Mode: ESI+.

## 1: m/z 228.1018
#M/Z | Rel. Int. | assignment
91.0545 | 2 | 
95.0859 | 5 | 
109.1015 | 2 | 
115.0544 | 3 | 
117.0700 | 2 | 
165.0698 | 12 | C13H9+ (CH5NO2 lost)
180.0807 | 7 | C13H10N+ (CH4O2 lost)
182.0963 | 100 | C13H12N+ (CH2O2 lost)
210.0915 | 2 | 
228.1016 | 77 | precursor
Call: Ion formula C14H14NO2+; adduct and structure open. Confidence 1.00. Retention 263 s.

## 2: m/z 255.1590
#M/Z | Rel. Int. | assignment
57.0705 | 18 | C4H9+ (C10H14O4 lost)
95.0859 | 9 | C7H11+ (C7H12O4 lost)
109.1014 | 27 | C8H13+ (C6H10O4 lost)
137.0960 | 10 | C9H13O+ (C5H10O3 lost)
139.0754 | 18 | C8H11O2+ (C6H12O2 lost)
149.1325 | 17 | C11H17+ (C3H6O4 lost)
151.1481 | 17 | C11H19+ (C3H4O4 lost)
167.1431 | 13 | C11H19O+ (C3H4O3 lost)
191.1430 | 7 | C13H19O+ (CH2O2 + H2O lost)
195.1379 | 100 | C12H19O2+ (C2H4O2 lost)
Call: C14H23O4+; most likely C14H22O4 as [M+H]+. No structure assigned. Confidence 0.91. Retention 266 s.

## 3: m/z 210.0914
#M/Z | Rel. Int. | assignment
72.0814 | 4 | 
115.0545 | 13 | C9H7+ (C5H5NO lost)
156.1019 | 7 | 
165.0699 | 32 | C13H9+ (CH3NO lost)
167.0730 | 18 | C12H9N+•
180.0808 | 4 | C13H10N+ (CH2O lost)
181.0886 | 6 | C13H11N+•
182.0965 | 30 | C13H12N+ (CO lost)
208.0759 | 4 | 
210.0913 | 100 | precursor
Call: Ion formula C14H12NO+; adduct and structure open. Confidence 1.00. Retention 228 s.

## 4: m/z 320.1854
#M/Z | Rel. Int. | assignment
67.0548 | 14 | C5H7+
109.1014 | 17 | C8H13+
120.0809 | 100 | C8H10N+
149.0598 | 2 | C9H9O2+ (C9H17NO2 lost)
166.0862 | 49 | C9H12NO2+ (C9H14O2 lost)
173.1166 | 3 | 
274.1778 | 3 | 
Call: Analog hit: 3-hydroxynonanoyl phenylalanine | CCCCCCC(O)CC(=O)NC(Cc1ccccc1)C(=O)O | [M+H]+ | delta -2.0157 | -H2. 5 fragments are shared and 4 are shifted. Formula C18H25NO4, [M+H]+. Most simply two fewer hydrogens (one more ring or double bond), position undetermined. Treat the relationship as a lead only. Retention 273 s.

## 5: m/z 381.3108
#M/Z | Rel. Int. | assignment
83.0496 | 6 | C5H7O+
98.0604 | 31 | C5H8NO+
136.1120 | 7 | C9H14N+
164.1069 | 19 | C10H14NO+
181.1334 | 27 | C10H17N2O+
182.1178 | 5 | C10H16NO2+ (C12H25NO lost)
182.1902 | 66 | C12H24N+ (C10H17NO3 lost)
200.1280 | 12 | C10H18NO3+ (C12H23N lost)
363.2998 | 9 | 
381.3106 | 100 | precursor
Call: C22H41N2O3+; most likely C22H40N2O3 as [M+H]+. No structure assigned. Confidence 0.87. Retention 273 s.
Possible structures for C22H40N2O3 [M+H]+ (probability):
  CC1(C)CC2(CC(C)(C)N1O)OC1(CCCCCCCCCCC1)NC2=O: 29%
  CC1(C)CC2(CC(C)(CO)N1)OC1(CCCCCCCCCCC1)NC2=O (in silico): 4%
  not listed: 67%

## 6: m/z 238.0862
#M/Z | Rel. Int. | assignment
115.0545 | 4 | 
156.1019 | 4 | 
165.0699 | 11 | C13H9+ (C2H3NO2 lost)
167.0725 | 5 | 
182.0964 | 12 | C13H12N+ (C2O2 lost)
208.0756 | 2 | 
210.0913 | 100 | C14H12NO+ (CO lost)
210.1491 | 7 | 
Call: Ion formula C15H12NO2+; adduct and structure open. Confidence 1.00. Retention 261 s.

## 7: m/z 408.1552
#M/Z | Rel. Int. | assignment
130.0645 | 2 | 
206.0836 | 5 | 
235.0861 | 3 | 
263.0813 | 100 | C16H11N2O2+ (C6H11NO3 lost)
281.0918 | 42 | C16H13N2O3+ (C6H9NO2 lost)
309.0867 | 59 | C17H13N2O4+ (C5H9NO lost)
362.1487 | 10 | 
390.1438 | 3 | 
408.1549 | 16 | precursor
Call: C22H22N3O5+; most likely C22H21N3O5 as [M+H]+. No structure assigned. Confidence 0.96. Retention 281 s.
Possible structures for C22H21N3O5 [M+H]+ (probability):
  CC(C)C(NC(=O)c1cc2c([nH]c3ccccc32)c(-c2ccc(CO)o2)n1)C(=O)O (in silico): 23%
  not listed: 77%

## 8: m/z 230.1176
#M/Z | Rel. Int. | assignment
57.0705 | 8 | C4H9+ (C10H7NO2 lost)
72.0814 | 14 | C4H10N+ (C10H6O2 lost)
76.0398 | 7 | C2H6NO2+ (C12H10 lost)
105.0702 | 100 | C8H9+ (C6H7NO2 lost)
109.1014 | 7 | C8H13+ (C6H3NO2 lost)
117.0700 | 8 | C9H9+ (C5H7NO2 lost)
172.1121 | 25 | C12H14N+ (C2H2O2 lost)
184.1121 | 51 | C13H14N+ (CH2O2 lost)
212.1070 | 44 | C14H14NO+ (H2O lost)
230.1178 | 7 | precursor
Call: C14H16NO2+; most likely C14H15NO2 as [M+H]+. No structure assigned. Confidence 0.97. Retention 234 s.
Possible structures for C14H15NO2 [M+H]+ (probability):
  Ganodine, O=Cc1ccc(CO)n1CCc1ccccc1: 30%
  O=C(CO)c1cccn1CCc1ccccc1 (in silico): 6%
  not listed: 64%

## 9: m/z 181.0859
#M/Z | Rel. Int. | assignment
67.0547 | 3 | C5H7+ (C5H6O3 lost)
69.0704 | 2 | C5H9+ (C5H4O3 lost)
97.0649 | 4 | C6H9O+ (C4H4O2 lost)
107.0857 | 11 | C8H11+ (C2H2O3 lost)
109.1013 | 3 | C8H13+ (C2O3 lost)
123.0808 | 4 | C8H11O+ (C2H2O2 lost)
125.0597 | 42 | C7H9O2+ (C3H4O lost)
135.0806 | 8 | C9H11O+ (CH2O2 lost)
136.0880 | 25 | C9H12O+•
181.0857 | 100 | precursor
Call: Ion formula C10H13O3+; adduct and structure open. Confidence 1.00. Retention 282 s.

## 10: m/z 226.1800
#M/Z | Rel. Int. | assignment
69.0704 | 36 | C5H9+ (C8H15NO2 lost)
81.0704 | 65 | C6H9+ (C7H15NO2 lost)
83.0860 | 69 | C6H11+ (C7H13NO2 lost)
95.0859 | 48 | C7H11+ (C6H13NO2 lost)
97.1015 | 40 | C7H13+ (C6H11NO2 lost)
107.0858 | 39 | C8H11+ (C5H13NO2 lost)
121.1013 | 33 | C9H13+ (C4H11NO2 lost)
163.1480 | 55 | C12H19+ (CH5NO2 lost)
180.1745 | 100 | C12H22N+ (CH2O2 lost)
226.1799 | 87 | precursor
Call: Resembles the [M+H-H2O]+ spectrum of FA 13:1;O2 (m/z 227.1642); the precursor differs by +HN -O. 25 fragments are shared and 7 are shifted. Ion formula C13H24NO2+. Likely change: O replaced by NH (such as acid to amide). The formula is firmer than the structure. Retention 242 s.

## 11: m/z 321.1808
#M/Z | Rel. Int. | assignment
69.0706 | 6 | C5H9+
134.0965 | 8 | C9H12N+ (C8H13NO4 lost)
140.1434 | 23 | C9H18N+ (C8H7NO4 lost)
148.1120 | 36 | C10H14N+ (C7H11NO4 lost)
162.0912 | 20 | C10H12NO+ (C7H13NO3 lost)
176.1071 | 42 | C11H14NO+ (C6H11NO3 lost)
207.1123 | 8 | C11H15N2O2+ (C6H10O2 lost)
219.0458 | 8 | 
247.1805 | 9 | C15H23N2O+ (C2H2O3 lost)
275.1751 | 100 | C16H23N2O2+ (CH2O2 lost)
Call: Ion formula C17H25N2O4+; adduct and structure open. Likely class: Carboxylic acids and derivatives. Confidence 0.99. Retention 268 s.

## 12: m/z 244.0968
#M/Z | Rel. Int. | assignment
68.0501 | 8 | C4H6N+ (C10H8O3 lost)
91.0546 | 17 | C7H7+ (C7H7NO3 lost)
103.0546 | 17 | C8H7+ (C6H7NO3 lost)
105.0702 | 17 | C8H9+ (C6H5NO3 lost)
107.0494 | 11 | C7H7O+ (C7H7NO2 lost)
131.0492 | 28 | C9H7O+ (C5H7NO2 lost)
168.0807 | 16 | C12H10N+ (C2H4O3 lost)
170.0963 | 100 | C12H12N+ (C2H2O3 lost)
198.0913 | 51 | C13H12NO+ (CH2O2 lost)
216.1018 | 39 | C13H14NO2+ (CO lost)
Call: Ion formula C14H14NO3+; adduct and structure open. Confidence 1.00. Retention 237 s.

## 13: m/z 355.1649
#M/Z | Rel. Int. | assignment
117.0704 | 4 | C9H9+
134.0964 | 29 | C9H12N+
150.0915 | 3 | 
162.0912 | 100 | C10H12NO+ (C10H11NO3 lost)
174.1277 | 47 | C12H16N+ (C8H7NO4 lost)
182.0962 | 6 | C13H12N+ (C7H11NO4 lost)
190.0861 | 6 | C11H12NO2+ (C9H11NO2 lost)
210.0912 | 12 | C14H12NO+ (C6H11NO3 lost)
281.1647 | 17 | C18H21N2O+ (C2H2O3 lost)
309.1595 | 64 | C19H21N2O2+ (CH2O2 lost)
Call: C20H23N2O4+; most likely C20H22N2O4 as [M+H]+. No structure assigned. Confidence 0.98. Retention 274 s.

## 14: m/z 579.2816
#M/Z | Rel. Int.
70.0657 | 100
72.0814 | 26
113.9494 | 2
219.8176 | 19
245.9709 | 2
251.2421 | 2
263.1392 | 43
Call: No annotation. Retention 271 s.

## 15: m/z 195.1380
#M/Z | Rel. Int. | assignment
67.0549 | 64 | C5H7+ (C7H12O2 lost)
79.0548 | 29 | C6H7+ (C6H12O2 lost)
81.0704 | 100 | C6H9+ (C6H10O2 lost)
91.0548 | 35 | C7H7+ (C5H12O2 lost)
93.0704 | 70 | C7H9+ (C5H10O2 lost)
95.0860 | 39 | C7H11+ (C5H8O2 lost)
107.0859 | 33 | C8H11+ (C4H8O2 lost)
133.1012 | 47 | C10H13+ (C2H6O2 lost)
135.1169 | 48 | C10H15+ (C2H4O2 lost)
195.1384 | 30 | precursor
Call: Ion formula C12H19O2+; adduct and structure open. Confidence 1.00. Retention 245 s.

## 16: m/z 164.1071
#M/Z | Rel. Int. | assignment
68.0501 | 10 | C4H6N+ (C6H8O lost)
69.0705 | 58 | C5H9+ (C5H5NO lost)
80.0500 | 30 | C5H6N+ (C5H8O lost)
94.0657 | 7 | C6H8N+ (C4H6O lost)
96.0448 | 34 | C5H6NO+ (C5H8 lost)
108.0447 | 100 | C6H6NO+ (C4H8 lost)
122.0602 | 17 | C7H8NO+ (C3H6 lost)
136.1121 | 14 | C9H14N+ (CO lost)
146.0964 | 44 | C10H12N+ (H2O lost)
164.1069 | 44 | precursor
Call: Ion formula C10H14NO+; adduct and structure open. May be an in-source fragment. Confidence 1.00. Retention 234 s.

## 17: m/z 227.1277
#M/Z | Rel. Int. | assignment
55.0185 | 10 | C3H3O+ (C9H16O3 lost)
55.0549 | 91 | C4H7+ (C8H12O4 lost)
73.0290 | 35 | C3H5O2+ (C9H14O2 lost)
83.0860 | 100 | C6H11+ (C6H8O4 lost)
Call: C12H19O4+; most likely C12H18O4 as [M+H]+. No structure assigned. Confidence 0.99. Retention 304 s.
Possible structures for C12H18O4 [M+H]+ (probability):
  1,6-Bis(acryloyloxy)hexane, C=CC(=O)OCCCCCCOC(=O)C=C: 49%
  (3-methyl-5-prop-2-enoyloxypentyl) prop-2-enoate, C=CC(=O)OCCC(C)CCOC(=O)C=C: 7%
  2-prop-2-enoyloxyhexyl prop-2-enoate, C=CC(=O)OCC(CCCC)OC(=O)C=C: 4%
  5-prop-2-enoyloxyhexyl prop-2-enoate, C=CC(=O)OCCCCC(C)OC(=O)C=C: 4%
  not listed: 36%

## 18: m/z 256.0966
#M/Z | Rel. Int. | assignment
115.0545 | 5 | C9H7+ (C6H7NO3 lost)
117.0701 | 2 | 
165.0698 | 22 | C13H9+ (C2H5NO3 lost)
167.0727 | 6 | 
180.0806 | 10 | C13H10N+ (C2H4O3 lost)
182.0964 | 100 | C13H12N+ (C2H2O3 lost)
210.0912 | 35 | C14H12NO+ (CH2O2 lost)
210.1488 | 5 | 
228.1017 | 45 | C14H14NO2+ (CO lost)
Call: C15H14NO3+; most likely C15H13NO3 as [M+H]+. No structure assigned. Confidence 0.80. Retention 263 s.
Possible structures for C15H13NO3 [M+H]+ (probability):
  O=Cc1ccc2n1C(Cc1ccccc1)C(=O)OC2: 31%
  not listed: 69%

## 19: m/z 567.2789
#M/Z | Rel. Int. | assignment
138.0524 | 13 | C5H9NNaO2+
188.0681 | 7 | C9H11NNaO2+
224.0897 | 9 | C9H15NNaO4+
237.1205 | 8 | 
277.1521 | 7 | 
285.1206 | 8 | 
323.1575 | 38 | 
384.1890 | 6 | C19H27N3NaO4+ (C9H13NO3 lost)
420.2100 | 100 | C19H31N3NaO6+ (C9H9NO lost)
567.2787 | 96 | precursor
Call: C28H40N4NaO7+; most likely C28H40N4O7 as [M+Na]+. No structure assigned. Confidence 0.98. Retention 258 s.

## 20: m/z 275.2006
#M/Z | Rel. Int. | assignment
79.0547 | 22 | C6H7+ (C12H20O2 lost)
81.0703 | 27 | C6H9+ (C12H18O2 lost)
91.0547 | 36 | C7H7+ (C11H20O2 lost)
93.0702 | 23 | C7H9+ (C11H18O2 lost)
105.0702 | 59 | C8H9+ (C10H18O2 lost)
107.0859 | 25 | C8H11+ (C10H16O2 lost)
119.0857 | 49 | C9H11+ (C9H16O2 lost)
133.1013 | 60 | C10H13+ (C8H14O2 lost)
147.1169 | 43 | C11H15+ (C7H12O2 lost)
275.2006 | 100 | precursor
Call: Ion formula C18H27O2+; adduct and structure open. Confidence 1.00. Retention 232 s.

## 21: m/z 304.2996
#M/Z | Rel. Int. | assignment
58.0658 | 37 | C3H8N+
91.0547 | 96 | C7H7+
212.2372 | 41 | C14H30N+ (C7H8 lost)
304.2995 | 100 | precursor
Call: Benzododecinium, CCCCCCCCCCCC[N+](C)(C)Cc1ccccc1 or a close isomer (C21H38N, [M]+). Likely class: Benzene and substituted derivatives. Confidence 0.97. Retention 297 s.
Possible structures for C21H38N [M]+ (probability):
  Benzododecinium, CCCCCCCCCCCC[N+](C)(C)Cc1ccccc1: 97%
  not listed: 3%

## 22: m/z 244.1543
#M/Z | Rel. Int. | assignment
67.0548 | 37 | C5H7+ (C7H15NO4 lost)
90.0554 | 100 | C3H8NO2+ (C9H14O2 lost)
109.1015 | 53 | C8H13+ (C4H9NO4 lost)
131.0492 | 16 | C9H7O+ (C3H15NO3 lost)
170.0965 | 12 | 
173.1176 | 15 | C9H17O3+ (C3H5NO lost)
180.1747 | 12 | 
198.0917 | 12 | 
216.1019 | 68 | 
226.1799 | 32 | 
Call: Ion formula C12H22NO4+; adduct and structure open. Confidence 1.00. Retention 244 s.

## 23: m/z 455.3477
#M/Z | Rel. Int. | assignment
74.0606 | 7 | C3H8NO+
81.0704 | 7 | C6H9+
98.0605 | 6 | C5H8NO+
136.1121 | 13 | C9H14N+
164.1070 | 51 | C10H14NO+
182.1176 | 10 | C10H16NO2+
200.1281 | 15 | C10H18NO3+
255.1702 | 48 | C13H23N2O3+
256.2270 | 22 | C15H30NO2+ (C10H17NO3 lost)
455.3475 | 100 | precursor
Call: Ion formula C25H47N2O5+; adduct and structure open. Confidence 0.98. Retention 254 s.

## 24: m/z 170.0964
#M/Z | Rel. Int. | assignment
91.0546 | 14 | C7H7+ (C5H5N lost)
92.0499 | 7 | C6H6N+ (C6H6 lost)
93.0577 | 7 | C6H7N+•
110.0603 | 2 | 
142.0656 | 1 | C10H8N+ (C2H4 lost)
143.0854 | 3 | C11H11+ (HCN lost)
153.0700 | 6 | C12H9+ (NH3 lost)
155.0728 | 4 | C11H9N+•
168.0805 | 12 | 
170.0963 | 100 | precursor
Call: Ion formula C12H12N+; adduct and structure open. May be an in-source fragment. Confidence 1.00. Retention 237 s.

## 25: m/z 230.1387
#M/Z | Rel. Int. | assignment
57.0705 | 35 | C4H9+ (C7H11NO4 lost)
72.0813 | 100 | C4H10N+ (C7H10O4 lost)
81.0704 | 21 | C6H9+ (C5H11NO4 lost)
85.0653 | 30 | C5H9O+ (C6H11NO3 lost)
86.0969 | 65 | C5H12N+ (C6H8O4 lost)
105.0702 | 76 | C8H9+ (C3H11NO4 lost)
132.1019 | 33 | C6H14NO2+ (C5H6O2 lost)
172.1119 | 19 | 
184.1121 | 36 | 
212.1070 | 34 | 
Call: C11H20NO4+; most likely C11H19NO4 as [M+H]+. No structure assigned. Likely class: Carboxylic acids and derivatives. Confidence 0.97. Retention 238 s.

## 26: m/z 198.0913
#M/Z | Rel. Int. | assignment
80.0499 | 12 | C5H6N+ (C8H6O lost)
103.0545 | 15 | C8H7+ (C5H5NO lost)
105.0701 | 78 | C8H9+ (C5H3NO lost)
120.0445 | 13 | C7H6NO+ (C6H6 lost)
131.0492 | 47 | C9H7O+ (C4H5N lost)
153.0695 | 6 | C12H9+ (CH3NO lost)
168.0808 | 23 | C12H10N+ (CH2O lost)
170.0963 | 78 | C12H12N+ (CO lost)
180.0805 | 22 | C13H10N+ (H2O lost)
198.0913 | 100 | precursor
Call: Ion formula C13H12NO+; adduct and structure open. May be an in-source fragment. Confidence 0.99. Retention 238 s.

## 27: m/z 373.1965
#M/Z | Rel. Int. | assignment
57.0705 | 13 | C4H9+
69.0705 | 7 | C5H9+
84.0449 | 45 | C4H6NO+
85.0652 | 24 | C5H9O+
86.0969 | 100 | C5H12N+
102.0553 | 51 | C4H8NO2+
114.0553 | 3 | 
130.0500 | 50 | C5H8NO3+
148.0604 | 92 | C5H10NO4+
198.1490 | 45 | C11H20NO2+ (C6H9NO5 lost)
Call: C17H29N2O7+; most likely C17H28N2O7 as [M+H]+. No structure assigned. Likely class: Carboxylic acids and derivatives. Confidence 0.98. Retention 230 s.

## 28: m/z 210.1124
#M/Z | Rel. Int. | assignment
68.0501 | 13 | C4H6N+ (C7H10O3 lost)
69.0705 | 21 | C5H9+ (C6H7NO3 lost)
80.0500 | 74 | C5H6N+ (C6H10O3 lost)
94.0655 | 14 | C6H8N+ (C5H8O3 lost)
108.0446 | 39 | C6H6NO+ (C5H10O2 lost)
126.0550 | 13 | C6H8NO2+ (C5H8O lost)
136.1120 | 100 | C9H14N+ (C2H2O3 lost)
146.0963 | 22 | C10H12N+ (CH2O2 + H2O lost)
164.1069 | 74 | C10H14NO+ (CH2O2 lost)
182.1175 | 59 | C10H16NO2+ (CO lost)
Call: Ion formula C11H16NO3+; adduct and structure open. May be an in-source fragment. Confidence 1.00. Retention 235 s.

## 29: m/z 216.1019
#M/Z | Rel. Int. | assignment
68.0501 | 12 | C4H6N+ (C9H8O2 lost)
80.0499 | 5 | C5H6N+ (C8H8O2 lost)
91.0547 | 27 | C7H7+ benzyl/tropylium
103.0545 | 22 | C8H7+ (C5H7NO2 lost)
107.0494 | 19 | C7H7O+ (C6H7NO lost)
131.0492 | 21 | C9H7O+ (C4H7NO lost)
153.0702 | 4 | C12H9+ (CH5NO2 lost)
168.0808 | 18 | C12H10N+ (CH4O2 lost)
170.0963 | 100 | C12H12N+ (CH2O2 lost)
216.1017 | 40 | precursor
Call: Putatively 3-phenyl-2-pyrrolylpropanoic acid (C13H13NO2, [M+H]+): O=C(O)C(Cc1ccccc1)n1cccc1. Retention 237 s.

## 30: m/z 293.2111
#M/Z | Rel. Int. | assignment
67.0548 | 67 | C5H7+
79.0548 | 47 | C6H7+
81.0705 | 84 | C6H9+
93.0704 | 46 | C7H9+
95.0860 | 48 | C7H11+ (C11H18O3 lost)
107.0859 | 79 | C8H11+ (C10H18O3 lost)
134.0602 | 94 | 
162.0549 | 93 | 
247.1440 | 89 | 
275.2003 | 100 | C18H27O2+ (H2O lost)
Call: Ion formula C18H29O3+; adduct and structure open. Confidence 1.00. Retention 233 s.

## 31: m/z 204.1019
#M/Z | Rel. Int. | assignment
118.0651 | 10 | C8H8N+ (C4H6O2 lost)
134.0967 | 9 | C9H12N+ (C3H2O2 lost)
145.0886 | 15 | C10H11N+•
148.1120 | 41 | C10H14N+ (C2O2 lost)
158.0963 | 35 | C11H12N+ (CH2O2 lost)
159.1041 | 12 | C11H13N+•
160.1119 | 32 | C11H14N+ (CO2 lost)
176.1068 | 32 | C11H14NO+ (CO lost)
186.0913 | 24 | C12H12NO+ (H2O lost)
204.1019 | 100 | precursor
Call: Ion formula C12H14NO2+; adduct and structure open. May be an in-source fragment. Confidence 1.00. Retention 249 s.

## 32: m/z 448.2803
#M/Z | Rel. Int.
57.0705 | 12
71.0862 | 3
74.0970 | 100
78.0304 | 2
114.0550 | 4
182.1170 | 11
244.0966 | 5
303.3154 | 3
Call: Unknown. Retention 265 s.

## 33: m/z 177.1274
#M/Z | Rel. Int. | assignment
67.0548 | 14 | C5H7+ (C7H10O lost)
79.0547 | 16 | C6H7+ (C6H10O lost)
81.0704 | 22 | C6H9+ (C6H8O lost)
91.0546 | 17 | C7H7+ (C5H10O lost)
93.0703 | 32 | C7H9+ (C5H8O lost)
117.0701 | 16 | C9H9+ (C3H8O lost)
131.0856 | 21 | C10H11+ (C2H6O lost)
133.1014 | 27 | C10H13+ (C2H4O lost)
159.1167 | 41 | C12H15+ (H2O lost)
177.1274 | 100 | precursor
Call: Ion formula C12H17O+; adduct and structure open. Confidence 1.00. Retention 246 s.

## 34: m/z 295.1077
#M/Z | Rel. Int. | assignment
80.0500 | 21 | C5H6N+
108.0446 | 31 | C6H6NO+ (C11H9NO2 lost)
130.0651 | 28 | C9H8N+ (C8H7NO3 lost)
156.0807 | 27 | C11H10N+ (C6H5NO3 lost)
200.0705 | 23 | C12H10NO2+ (C5H5NO lost)
204.0806 | 23 | C15H10N+ (C2H5NO3 lost)
221.1071 | 55 | C15H13N2+ (C2H2O3 lost)
223.1228 | 32 | C15H15N2+ (C2O3 lost)
249.1019 | 61 | C16H13N2O+ (CH2O2 lost)
267.1124 | 100 | C16H15N2O2+ (CO lost)
Call: C17H15N2O3+; most likely C17H14N2O3 as [M+H]+. No structure assigned. Confidence 0.97. Retention 257 s.
Possible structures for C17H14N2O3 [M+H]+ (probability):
  O=Cc1ccc2n1C(Cc1c[nH]c3ccccc13)C(=O)OC2: 10%
  O=Cc1ccc2n1C(C(=O)O)Cc1c([nH]c3ccccc13)C2 (in silico): 4%
  not listed: 86%

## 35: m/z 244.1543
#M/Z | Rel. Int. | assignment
57.0706 | 61 | C4H9+ (C8H13NO4 lost)
69.0340 | 12 | C4H5O+ (C8H17NO3 lost)
85.0652 | 20 | C5H9O+ (C7H13NO3 lost)
86.0969 | 100 | C5H12N+ (C7H10O4 lost)
103.0543 | 7 | C8H7+ (C4H15NO4 lost)
131.0494 | 12 | C9H7O+ (C3H15NO3 lost)
132.1019 | 16 | C6H14NO2+ (C6H8O2 lost)
198.0910 | 10 | 
212.1069 | 34 | 
216.1018 | 50 | 
Call: Ion formula C12H22NO4+; adduct and structure open. Confidence 1.00. Retention 264 s.

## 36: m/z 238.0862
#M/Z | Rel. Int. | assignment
115.0545 | 4 | 
150.1274 | 2 | 
165.0699 | 13 | C13H9+ (C2H3NO2 lost)
167.0730 | 5 | 
181.0886 | 2 | 
182.0965 | 15 | C13H12N+ (C2O2 lost)
196.1333 | 5 | 
208.0757 | 2 | 
210.0912 | 100 | C14H12NO+ (CO lost)
Call: Ion formula C15H12NO2+; adduct and structure open. Confidence 1.00. Retention 229 s.

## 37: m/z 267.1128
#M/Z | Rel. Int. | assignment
80.0500 | 24 | C5H6N+ (C11H9NO2 lost)
130.0652 | 24 | C9H8N+ (C7H7NO2 lost)
144.0808 | 20 | C10H10N+ (C6H5NO2 lost)
156.0807 | 29 | C11H10N+ (C5H5NO2 lost)
188.0706 | 13 | C11H10NO2+ (C5H5N lost)
200.0705 | 22 | C12H10NO2+ (C4H5N lost)
221.1073 | 46 | C15H13N2+ (CH2O2 lost)
223.1228 | 34 | C15H15N2+ (CO2 lost)
252.0894 | 17 | C15H12N2O2+•
267.1126 | 100 | precursor
Call: Ion formula C16H15N2O2+; adduct and structure open. Confidence 1.00. Retention 257 s.

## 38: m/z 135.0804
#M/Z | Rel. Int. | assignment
79.0548 | 5 | C6H7+ (C3H4O lost)
91.0547 | 18 | C7H7+ (C2H4O lost)
105.0703 | 15 | C8H9+ (CH2O lost)
107.0859 | 100 | C8H11+ (CO lost)
109.0651 | 12 | C7H9O+ (C2H2 lost)
119.0607 | 5 | 
135.0806 | 6 | precursor
Call: Ion formula C9H11O+; adduct and structure open. Confidence 1.00. Retention 309 s.

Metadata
The study covers: Botrytis cinerea, Bacillus subtilis
Acquired on: Q Exactive HF
Study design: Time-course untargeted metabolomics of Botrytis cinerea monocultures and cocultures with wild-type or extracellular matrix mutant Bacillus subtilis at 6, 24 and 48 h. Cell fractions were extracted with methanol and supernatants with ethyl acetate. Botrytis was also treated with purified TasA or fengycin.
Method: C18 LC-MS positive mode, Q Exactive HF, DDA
Project: Botrytis-Bacillus - Interaction
